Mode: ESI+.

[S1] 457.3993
# s (>25%)
116.071 [C5H10NO2+], 457.399 [C26H53N2O4+ (precursor)]
# m (5-25%)
158.081 [C7H12NO3+], 380.317 [C23H42NO3+ (C3H11NO lost)], 398.326 [C23H44NO4+ (C3H9N lost)]
# w (<5%)
83.986, 85.102 [C6H13+], 88.076 [C4H10NO+], 112.076 [C6H10NO+], 223.999, 327.653, 355.431, 365.447
Assignment: Ion formula C26H53N2O4+; adduct and structure open. RT = 5.3 min

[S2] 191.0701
# s (>25%)
159.044 [C10H7O2+ (CH4O lost)], 191.070 [C11H11O3+ (precursor)]
# m (5-25%)
103.054 [C8H7+ (C3H4O3 lost)], 119.086 [C9H11+ (C2O3 lost)], 131.049 [C9H7O+ (C2H4O2 lost)]
# w (<5%)
77.039 [C6H5+], 79.055 [C6H7+], 91.055 [C7H7+], 95.049 [C6H7O+ (C5H4O2 lost)], 132.057, 135.081 [C9H11O+ (C2O2 lost)], 149.059 [C9H9O2+ (C2H2O lost)]
Assignment: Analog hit: Sinapyl alcohol | COc1cc(C=CCO)cc(OC)c1O | [M+H-H2O]+ | delta -2.0157 | -H2. Ion formula C11H11O3+. The formula is firmer than the structure. RT = 5.4 min

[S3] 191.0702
# s (>25%)
159.044 [C10H7O2+ (CH4O lost)], 191.070 [C11H11O3+ (precursor)]
# m (5-25%)
103.054 [C8H7+ (C3H4O3 lost)], 119.086 [C9H11+ (C2O3 lost)], 131.049 [C9H7O+ (C2H4O2 lost)]
# w (<5%)
77.039 [C6H5+], 79.055 [C6H7+], 91.055 [C7H7+], 95.050 [C6H7O+ (C5H4O2 lost)], 132.057, 135.081 [C9H11O+ (C2O2 lost)], 149.060 [C9H9O2+ (C2H2O lost)]
Assignment: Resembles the [M+H-H2O]+ spectrum of Sinapyl alcohol (COc1cc(C=CCO)cc(OC)c1O, m/z 193.0859); the precursor differs by -H2. Ion formula C11H11O3+. The scaffold is a hypothesis. RT = 5.5 min

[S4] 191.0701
# s (>25%)
159.044 [C10H7O2+ (CH4O lost)], 191.070 [C11H11O3+ (precursor)]
# m (5-25%)
103.055 [C8H7+ (C3H4O3 lost)], 119.086 [C9H11+ (C2O3 lost)], 131.049 [C9H7O+ (C2H4O2 lost)]
# w (<5%)
77.039 [C6H5+], 79.055 [C6H7+], 91.055 [C7H7+], 95.050 [C6H7O+ (C5H4O2 lost)], 132.057, 135.081 [C9H11O+ (C2O2 lost)], 149.059 [C9H9O2+ (C2H2O lost)]
Assignment: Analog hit: Sinapyl alcohol | COc1cc(C=CCO)cc(OC)c1O | [M+H-H2O]+ | delta -2.0157 | -H2. That gives C11H11O3+. The scaffold is a hypothesis. RT = 5.6 min

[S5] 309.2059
# s (>25%)
81.070 [C6H9+], 93.070 [C7H9+], 95.050 [C6H7O+], 139.075 [C8H11O2+], 141.054 [C7H9O3+], 263.200 [C17H27O2+ (CH2O2 lost)]
# m (5-25%)
79.055 [C6H7+], 81.034 [C5H5O+], 91.055 [C7H7+], 95.086 [C7H11+], 97.065 [C6H9O+], 105.070 [C8H9+], 107.086 [C8H11+], 113.060 [C6H9O2+], 131.085 [C10H11+], 227.179, 291.194, 309.206 [C18H29O4+ (precursor)]
Assignment: Ion formula C18H29O4+; adduct and structure open. RT = 5.6 min

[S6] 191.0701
# s (>25%)
159.044 [C10H7O2+ (CH4O lost)], 191.070 [C11H11O3+ (precursor)]
# m (5-25%)
103.055 [C8H7+ (C3H4O3 lost)], 119.086 [C9H11+ (C2O3 lost)], 131.049 [C9H7O+ (C2H4O2 lost)]
# w (<5%)
77.039 [C6H5+], 79.055 [C6H7+], 91.055 [C7H7+], 95.049 [C6H7O+ (C5H4O2 lost)], 132.057, 135.081 [C9H11O+ (C2O2 lost)], 149.060 [C9H9O2+ (C2H2O lost)]
Assignment: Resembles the [M+H-H2O]+ spectrum of Sinapyl alcohol (COc1cc(C=CCO)cc(OC)c1O, m/z 193.0859); the precursor differs by -H2. That gives C11H11O3+. The scaffold is a hypothesis. RT = 5.7 min

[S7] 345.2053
# s (>25%)
79.055 [C6H7+], 81.070 [C6H9+], 93.070 [C7H9+], 101.060 [C5H9O2+], 105.070 [C8H9+], 107.050 [C7H7O+], 117.070 [C9H9+], 121.065 [C8H9O+], 129.070 [C10H9+], 131.085 [C10H11+], 143.085 [C11H11+], 145.101 [C11H13+], 155.085 [C12H11+], 157.101 [C12H13+], 169.101 [C13H13+], 173.096 [C12H13O+], 295.169 [C20H23O2+ (CH6O2 lost)], 345.205 [C21H29O4+ (precursor)]
Assignment: Ion formula C21H29O4+; adduct and structure open. RT = 5.7 min

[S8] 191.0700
# s (>25%)
159.044 [C10H7O2+ (CH4O lost)], 191.070 [C11H11O3+ (precursor)]
# m (5-25%)
103.055 [C8H7+ (C3H4O3 lost)], 119.086 [C9H11+ (C2O3 lost)], 131.049 [C9H7O+ (C2H4O2 lost)]
# w (<5%)
79.055 [C6H7+], 91.055 [C7H7+], 95.049 [C6H7O+ (C5H4O2 lost)], 132.057, 135.080 [C9H11O+ (C2O2 lost)], 149.060 [C9H9O2+ (C2H2O lost)]
Assignment: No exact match. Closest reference: Sinapyl alcohol, COc1cc(C=CCO)cc(OC)c1O ([M+H-H2O]+ 193.0859), shifted by -2.0157 (-H2). Ion formula C11H11O3+. The scaffold is a hypothesis. RT = 5.8 min

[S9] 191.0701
# s (>25%)
159.044 [C10H7O2+ (CH4O lost)], 191.070 [C11H11O3+ (precursor)]
# m (5-25%)
103.054 [C8H7+ (C3H4O3 lost)], 119.086 [C9H11+ (C2O3 lost)], 131.049 [C9H7O+ (C2H4O2 lost)]
# w (<5%)
77.039 [C6H5+], 79.055 [C6H7+], 91.055 [C7H7+], 95.050 [C6H7O+ (C5H4O2 lost)], 132.057, 135.080 [C9H11O+ (C2O2 lost)], 149.059 [C9H9O2+ (C2H2O lost)]
Assignment: Level 3: related to the [M+H-H2O]+ ion of Sinapyl alcohol, COc1cc(C=CCO)cc(OC)c1O, with -H2 (-2.0157 Da). Ion formula C11H11O3+. The link is tentative. RT = 5.8 min

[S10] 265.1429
# s (>25%)
83.050 [C5H7O+], 117.070 [C9H9+], 129.070 [C10H9+], 131.085 [C10H11+], 141.070 [C11H9+], 143.085 [C11H11+], 145.101 [C11H13+], 155.085 [C12H11+], 169.101 [C13H13+ (C2H8O4 lost)], 171.080 [C12H11O+ (C3H10O3 lost)], 187.112 [C13H15O+ (C2H6O3 lost)], 197.096 [C14H13O+ (CH8O3 lost)], 215.106 [C14H15O2+ (CH6O2 lost)], 233.117, 265.143 [C15H21O4+ (precursor)]
# m (5-25%)
91.055 [C7H7+], 101.060 [C5H9O2+], 173.096 [C12H13O+ (C3H8O3 lost)]
Assignment: Ion formula C15H21O4+; adduct and structure open. RT = 5.9 min

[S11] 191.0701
# s (>25%)
159.044 [C10H7O2+ (CH4O lost)], 191.070 [C11H11O3+ (precursor)]
# m (5-25%)
103.055 [C8H7+ (C3H4O3 lost)], 119.086 [C9H11+ (C2O3 lost)], 131.049 [C9H7O+ (C2H4O2 lost)]
# w (<5%)
77.039, 79.055, 91.055, 95.050 [C6H7O+ (C5H4O2 lost)], 117.070, 132.056, 135.081, 149.060
Assignment: Ion formula C11H11O3+; adduct and structure open. RT = 5.9 min

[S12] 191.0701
# s (>25%)
159.044 [C10H7O2+ (CH4O lost)], 191.070 [C11H11O3+ (precursor)]
# m (5-25%)
103.054 [C8H7+ (C3H4O3 lost)], 119.086 [C9H11+ (C2O3 lost)], 131.049 [C9H7O+ (C2H4O2 lost)]
# w (<5%)
77.039 [C6H5+], 79.055 [C6H7+], 95.049 [C6H7O+ (C5H4O2 lost)], 132.057, 149.060 [C9H9O2+ (C2H2O lost)]
Assignment: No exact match. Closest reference: Sinapyl alcohol, COc1cc(C=CCO)cc(OC)c1O ([M+H-H2O]+ 193.0859), shifted by -2.0157 (-H2). That gives C11H11O3+. Treat the relationship as a lead only. RT = 6.0 min

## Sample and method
Sample origin: Stachytarpheta cayennensis
Acquired on: Q Exactive
Extract: methanol-water (4:1)
Method: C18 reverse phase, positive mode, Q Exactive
Latitude and longitude as deposited: 21.65 N, 158.07 W
Material: plant
Title: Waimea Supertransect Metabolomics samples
